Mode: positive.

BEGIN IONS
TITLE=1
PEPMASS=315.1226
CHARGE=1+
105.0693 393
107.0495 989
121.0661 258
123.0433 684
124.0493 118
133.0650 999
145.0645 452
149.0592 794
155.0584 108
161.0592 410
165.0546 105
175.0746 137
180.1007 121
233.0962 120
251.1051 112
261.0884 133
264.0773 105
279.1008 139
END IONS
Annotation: Likely formula C18H18O5 ([M+H]+, ion C18H19O5+). Retention time: 4.9 min.
Ranked candidates for C18H18O5 [M+H]+: 21% 5-Hydroxyenterolactone, O=C1OCC(Cc2cccc(O)c2)C1Cc1cc(O)cc(O)c1; 10% 4'-Hydroxyenterolactone, O=C1OCC(Cc2ccc(O)c(O)c2)C1Cc1cccc(O)c1; 8% 4-Hydroxyenterolactone, O=C1OCC(Cc2cccc(O)c2)C1Cc1ccc(O)c(O)c1; 4% 2-Hydroxyenterolactone, O=C1OCC(Cc2cccc(O)c2)C1Cc1cccc(O)c1O; 4% 6-Hydroxyenterolactone, O=C1OCC(Cc2cccc(O)c2)C1Cc1cc(O)ccc1O; 53% other

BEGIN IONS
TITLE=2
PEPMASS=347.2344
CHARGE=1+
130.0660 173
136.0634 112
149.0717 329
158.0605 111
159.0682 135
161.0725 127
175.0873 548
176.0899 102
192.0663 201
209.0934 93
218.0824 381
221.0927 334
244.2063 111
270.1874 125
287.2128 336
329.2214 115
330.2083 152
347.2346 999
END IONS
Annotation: Likely formula C20H30N2O3 ([M+H]+, ion C20H31N2O3+). Retention time: 7.1 min.

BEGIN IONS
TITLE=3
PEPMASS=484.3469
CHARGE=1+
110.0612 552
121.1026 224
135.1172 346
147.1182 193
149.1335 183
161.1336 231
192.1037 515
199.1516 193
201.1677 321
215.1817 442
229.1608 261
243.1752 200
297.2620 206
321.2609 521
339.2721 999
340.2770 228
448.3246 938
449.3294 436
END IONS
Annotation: The ion is C30H46NO4+. Likely class: Steroids and steroid derivatives. Retention time: 9.4 min.

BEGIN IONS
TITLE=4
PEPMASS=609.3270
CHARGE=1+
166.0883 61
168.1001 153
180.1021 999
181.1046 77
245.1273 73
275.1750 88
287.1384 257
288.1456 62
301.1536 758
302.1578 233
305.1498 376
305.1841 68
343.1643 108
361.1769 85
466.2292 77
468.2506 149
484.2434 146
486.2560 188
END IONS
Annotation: Likely formula C33H44N4O7 ([M+H]+, ion C33H45N4O7+). Retention time: 6.7 min.

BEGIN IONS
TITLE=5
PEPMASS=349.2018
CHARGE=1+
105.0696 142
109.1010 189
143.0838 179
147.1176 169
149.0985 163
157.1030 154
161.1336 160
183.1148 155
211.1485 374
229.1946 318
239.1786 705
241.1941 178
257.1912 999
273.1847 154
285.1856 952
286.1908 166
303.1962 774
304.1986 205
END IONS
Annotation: Likely formula C20H28O5 ([M+H]+, ion C20H29O5+). Retention time: 5.4 min.
Ranked candidates for C20H28O5 [M+H]+: 14% Gibberellin A53, C=C1CC23CC1(O)CCC2C1(C)CCCC(C)(C(=O)O)C1C3C(=O)O; 13% C=C1CC23CC1CCC2C1(CO)CCCC(C)(C(=O)O)C1C3C(=O)O; 8% Gibberellin A14, C=C1CC23CC1CCC2C1(C)CCC(O)C(C)(C(=O)O)C1C3C(=O)O; 4% C=C1CC23CC1CCC2C1(C)CCCC(C)(C(=O)O)C1(O)C3C(=O)O; 61% other

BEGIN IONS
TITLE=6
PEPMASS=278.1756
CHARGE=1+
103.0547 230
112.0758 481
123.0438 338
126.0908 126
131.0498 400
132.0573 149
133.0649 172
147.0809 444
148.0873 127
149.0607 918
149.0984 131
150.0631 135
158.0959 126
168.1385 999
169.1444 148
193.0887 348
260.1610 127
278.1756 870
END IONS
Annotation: Likely formula C16H23NO3 ([M+H]+, ion C16H24NO3+). Retention time: 5.6 min.
Ranked candidates for C16H23NO3 [M+H]+: 44% O=C(CCCCc1ccc(O)c(O)c1)N1CCCCC1; 56% other

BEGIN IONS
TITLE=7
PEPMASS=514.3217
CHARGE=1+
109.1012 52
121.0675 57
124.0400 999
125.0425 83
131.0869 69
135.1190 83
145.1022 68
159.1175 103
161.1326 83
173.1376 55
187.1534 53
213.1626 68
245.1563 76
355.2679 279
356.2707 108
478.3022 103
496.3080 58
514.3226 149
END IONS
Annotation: Tentative composition C27H48NO6S+. Likely class: Steroids and steroid derivatives. Retention time: 8.3 min.
Ranked candidates for C27H47NO6S [M+H]+: 39% CC(CCC(=O)NCCS(C)(=O)=O)C1CCC2C3C(O)CC4CC(O)CCC4(C)C3CC(O)C12C; 61% other

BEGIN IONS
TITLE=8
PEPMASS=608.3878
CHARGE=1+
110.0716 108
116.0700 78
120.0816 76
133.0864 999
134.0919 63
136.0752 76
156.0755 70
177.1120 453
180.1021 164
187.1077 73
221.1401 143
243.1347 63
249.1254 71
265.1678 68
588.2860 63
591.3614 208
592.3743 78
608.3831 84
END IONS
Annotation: HO-PEG13-OH, OCCOCCOCCOCCOCCOCCOCCOCCOCCOCCOCCOCCOCCO; C26H54O14, [M+NH4]+. No standard was run. Retention time: 4.1 min.
Ranked candidates for C26H54O14 [M+NH4]+: 100% HO-PEG13-OH, OCCOCCOCCOCCOCCOCCOCCOCCOCCOCCOCCOCCOCCO; 0% other

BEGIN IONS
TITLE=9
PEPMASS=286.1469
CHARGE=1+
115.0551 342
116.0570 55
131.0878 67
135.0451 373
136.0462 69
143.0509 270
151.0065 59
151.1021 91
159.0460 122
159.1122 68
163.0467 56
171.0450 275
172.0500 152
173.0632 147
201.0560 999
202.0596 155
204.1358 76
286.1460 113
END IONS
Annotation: The ion is C17H20NO3+. Likely class: Benzodioxoles. Retention time: 7.6 min.

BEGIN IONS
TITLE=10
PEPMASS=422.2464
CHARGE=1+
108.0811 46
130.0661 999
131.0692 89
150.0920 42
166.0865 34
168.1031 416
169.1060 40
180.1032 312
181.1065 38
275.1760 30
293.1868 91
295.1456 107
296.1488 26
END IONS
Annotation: Likely formula C25H31N3O3 ([M+H]+, ion C25H32N3O3+). Retention time: 7.0 min.

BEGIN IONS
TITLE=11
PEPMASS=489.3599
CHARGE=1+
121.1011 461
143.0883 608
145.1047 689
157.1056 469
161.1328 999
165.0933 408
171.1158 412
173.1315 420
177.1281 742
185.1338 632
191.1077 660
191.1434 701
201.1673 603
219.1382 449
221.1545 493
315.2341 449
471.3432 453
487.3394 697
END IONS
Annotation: The ion is C30H49O5+. Retention time: 8.6 min.

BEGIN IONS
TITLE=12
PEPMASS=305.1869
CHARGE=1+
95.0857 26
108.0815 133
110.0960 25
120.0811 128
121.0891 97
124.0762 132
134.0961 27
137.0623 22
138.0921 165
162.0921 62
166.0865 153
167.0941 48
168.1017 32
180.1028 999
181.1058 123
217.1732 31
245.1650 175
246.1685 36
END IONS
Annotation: The ion is C17H25N2O3+. Retention time: 4.5 min.

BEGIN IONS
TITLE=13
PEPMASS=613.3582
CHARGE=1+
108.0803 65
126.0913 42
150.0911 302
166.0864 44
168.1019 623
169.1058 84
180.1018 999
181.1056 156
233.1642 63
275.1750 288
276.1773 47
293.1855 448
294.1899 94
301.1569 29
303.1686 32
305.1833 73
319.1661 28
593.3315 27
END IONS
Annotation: The ion is C33H49N4O7+. Retention time: 6.4 min.

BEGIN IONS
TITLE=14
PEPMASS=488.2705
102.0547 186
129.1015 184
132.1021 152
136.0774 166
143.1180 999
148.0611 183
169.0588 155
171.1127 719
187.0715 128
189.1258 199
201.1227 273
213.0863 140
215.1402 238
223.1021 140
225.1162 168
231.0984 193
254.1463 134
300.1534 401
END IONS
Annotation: Unassigned. Retention time: 3.0 min.

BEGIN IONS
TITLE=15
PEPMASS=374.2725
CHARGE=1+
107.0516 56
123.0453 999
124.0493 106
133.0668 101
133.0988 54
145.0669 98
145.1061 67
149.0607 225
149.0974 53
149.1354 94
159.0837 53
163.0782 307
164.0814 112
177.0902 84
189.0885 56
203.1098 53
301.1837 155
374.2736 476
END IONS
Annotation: The ion is C23H36NO3+. Likely class: Phenols. Retention time: 9.2 min.

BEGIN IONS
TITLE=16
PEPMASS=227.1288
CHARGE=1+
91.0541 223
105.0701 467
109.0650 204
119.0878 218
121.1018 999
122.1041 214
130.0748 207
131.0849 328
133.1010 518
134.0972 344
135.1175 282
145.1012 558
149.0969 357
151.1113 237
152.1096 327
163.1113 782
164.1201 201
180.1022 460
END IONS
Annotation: The ion is C12H19O4+. Retention time: 3.5 min.

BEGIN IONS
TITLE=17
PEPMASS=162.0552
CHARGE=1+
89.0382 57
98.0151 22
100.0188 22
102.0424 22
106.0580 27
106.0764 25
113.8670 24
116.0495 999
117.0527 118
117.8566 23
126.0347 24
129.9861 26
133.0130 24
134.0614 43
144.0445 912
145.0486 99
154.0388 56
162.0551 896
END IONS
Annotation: Likely formula C9H7NO2 ([M+H]+, ion C9H8NO2+). Retention time: 2.9 min.
Ranked candidates for C9H7NO2 [M+H]+: 21% 2,4-Quinolinediol, Oc1cc(O)c2ccccc2n1; 6% 2,8-Quinolinediol, O=c1ccc2cccc(O)c2[nH]1; 4% quinoline-2,6-diol, Oc1ccc2nc(O)ccc2c1; 4% 7-hydroxy-1H-quinolin-2-one, O=c1ccc2ccc(O)cc2[nH]1; 65% other

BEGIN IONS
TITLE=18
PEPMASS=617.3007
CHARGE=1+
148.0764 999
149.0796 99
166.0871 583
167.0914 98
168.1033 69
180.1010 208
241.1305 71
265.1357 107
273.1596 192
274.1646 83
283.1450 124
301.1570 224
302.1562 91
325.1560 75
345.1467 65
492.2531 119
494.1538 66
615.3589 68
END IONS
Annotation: Likely formula C34H40N4O7 ([M+H]+, ion C34H41N4O7+). Likely class: Tetrapyrroles and derivatives. Retention time: 7.0 min.
Ranked candidates for C34H40N4O7 [M+H]+: 17% CCC1=C(C)C(Cc2[nH]c(C3c4[nH]c(Cc5[nH]c(C=O)c(C)c5CC)c(C)c4C(=O)C3C(=O)O)c(CCC(=O)O)c2C)NC1=O (in silico); 83% other

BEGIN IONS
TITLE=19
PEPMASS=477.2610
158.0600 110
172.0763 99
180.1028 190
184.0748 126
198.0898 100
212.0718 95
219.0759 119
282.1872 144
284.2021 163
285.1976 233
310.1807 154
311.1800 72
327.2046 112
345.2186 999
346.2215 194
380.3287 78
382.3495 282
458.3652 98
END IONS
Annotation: Not annotated. Retention time: 6.0 min.

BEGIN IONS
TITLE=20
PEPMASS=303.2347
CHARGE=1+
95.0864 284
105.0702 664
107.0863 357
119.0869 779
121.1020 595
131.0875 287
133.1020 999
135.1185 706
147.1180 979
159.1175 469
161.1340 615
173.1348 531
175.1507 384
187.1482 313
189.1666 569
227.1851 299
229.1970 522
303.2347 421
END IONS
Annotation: The ion is C20H31O2+. Retention time: 9.3 min.

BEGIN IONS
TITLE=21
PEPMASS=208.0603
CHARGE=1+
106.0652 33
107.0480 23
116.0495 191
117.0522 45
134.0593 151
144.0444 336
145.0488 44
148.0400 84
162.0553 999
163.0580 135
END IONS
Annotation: Level 3: related to the [M+H]+ ion of 2-oxo-1,2,3,4-tetrahydroquinoline-4-carboxylic acid, O=C1CC(C(=O)O)c2ccccc2N1, with +O (+15.9949 Da). Formula C10H9NO4, [M+H]+. Suggests an extra oxygen (hydroxylated or oxidized form). The scaffold is a hypothesis. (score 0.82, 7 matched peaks). Retention time: 1.8 min.

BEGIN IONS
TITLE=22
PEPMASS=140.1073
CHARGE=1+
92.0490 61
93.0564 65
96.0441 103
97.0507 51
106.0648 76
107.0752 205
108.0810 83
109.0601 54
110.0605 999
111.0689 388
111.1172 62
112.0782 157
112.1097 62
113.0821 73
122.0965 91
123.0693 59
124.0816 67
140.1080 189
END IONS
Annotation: The ion is C8H14NO+. Retention time: 3.6 min.

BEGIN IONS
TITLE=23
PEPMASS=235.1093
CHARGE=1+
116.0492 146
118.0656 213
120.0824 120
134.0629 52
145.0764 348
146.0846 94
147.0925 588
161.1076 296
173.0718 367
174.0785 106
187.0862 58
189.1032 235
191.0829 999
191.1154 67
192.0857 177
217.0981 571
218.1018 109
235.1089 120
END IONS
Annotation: The ion is C12H15N2O3+. Retention time: 3.7 min.

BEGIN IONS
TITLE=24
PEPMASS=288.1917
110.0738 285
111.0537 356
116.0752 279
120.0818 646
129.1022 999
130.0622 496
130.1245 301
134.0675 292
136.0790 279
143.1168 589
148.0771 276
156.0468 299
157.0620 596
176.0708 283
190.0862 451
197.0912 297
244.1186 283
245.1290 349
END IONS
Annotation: Not annotated. Retention time: 2.6 min.

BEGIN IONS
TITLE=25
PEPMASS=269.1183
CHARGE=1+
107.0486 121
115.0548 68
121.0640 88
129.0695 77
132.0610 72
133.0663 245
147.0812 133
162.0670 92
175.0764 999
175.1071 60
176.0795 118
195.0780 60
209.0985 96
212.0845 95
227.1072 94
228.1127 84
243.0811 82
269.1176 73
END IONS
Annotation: The ion is C17H17O3+. Retention time: 5.7 min.

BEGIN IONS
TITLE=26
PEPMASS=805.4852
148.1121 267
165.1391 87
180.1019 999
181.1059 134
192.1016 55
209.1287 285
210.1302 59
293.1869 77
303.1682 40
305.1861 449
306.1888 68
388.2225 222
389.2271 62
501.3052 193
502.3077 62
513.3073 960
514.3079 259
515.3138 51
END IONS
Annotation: Unassigned. Retention time: 6.6 min.

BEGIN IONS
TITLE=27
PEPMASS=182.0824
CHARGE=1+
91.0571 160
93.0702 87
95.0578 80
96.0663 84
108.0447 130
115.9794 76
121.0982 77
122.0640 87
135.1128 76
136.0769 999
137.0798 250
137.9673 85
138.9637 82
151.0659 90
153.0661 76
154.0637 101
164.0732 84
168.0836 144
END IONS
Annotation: Likely formula C9H11NO3 ([M+H]+, ion C9H12NO3+). Retention time: 4.2 min.

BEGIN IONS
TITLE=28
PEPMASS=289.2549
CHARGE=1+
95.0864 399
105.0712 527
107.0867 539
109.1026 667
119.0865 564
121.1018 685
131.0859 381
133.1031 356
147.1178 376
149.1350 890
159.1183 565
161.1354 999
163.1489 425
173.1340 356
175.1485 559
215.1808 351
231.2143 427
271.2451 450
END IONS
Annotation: The ion is C20H33O+. Retention time: 9.4 min.

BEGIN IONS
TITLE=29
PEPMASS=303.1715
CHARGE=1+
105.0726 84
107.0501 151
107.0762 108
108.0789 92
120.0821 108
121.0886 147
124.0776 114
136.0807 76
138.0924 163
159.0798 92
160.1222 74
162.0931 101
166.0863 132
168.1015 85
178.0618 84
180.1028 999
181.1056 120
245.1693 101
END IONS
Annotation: The ion is C17H23N2O3+. This ion alone may not settle the call. Retention time: 5.1 min.

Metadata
Listed for the study as a whole: Homo sapiens, Rattus norvegicus
Mass spectrometer: maXis
Preparation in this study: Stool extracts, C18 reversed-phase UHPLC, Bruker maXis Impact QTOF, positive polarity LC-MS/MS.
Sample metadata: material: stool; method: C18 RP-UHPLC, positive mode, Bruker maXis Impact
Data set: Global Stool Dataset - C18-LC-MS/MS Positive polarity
Tags: Stool
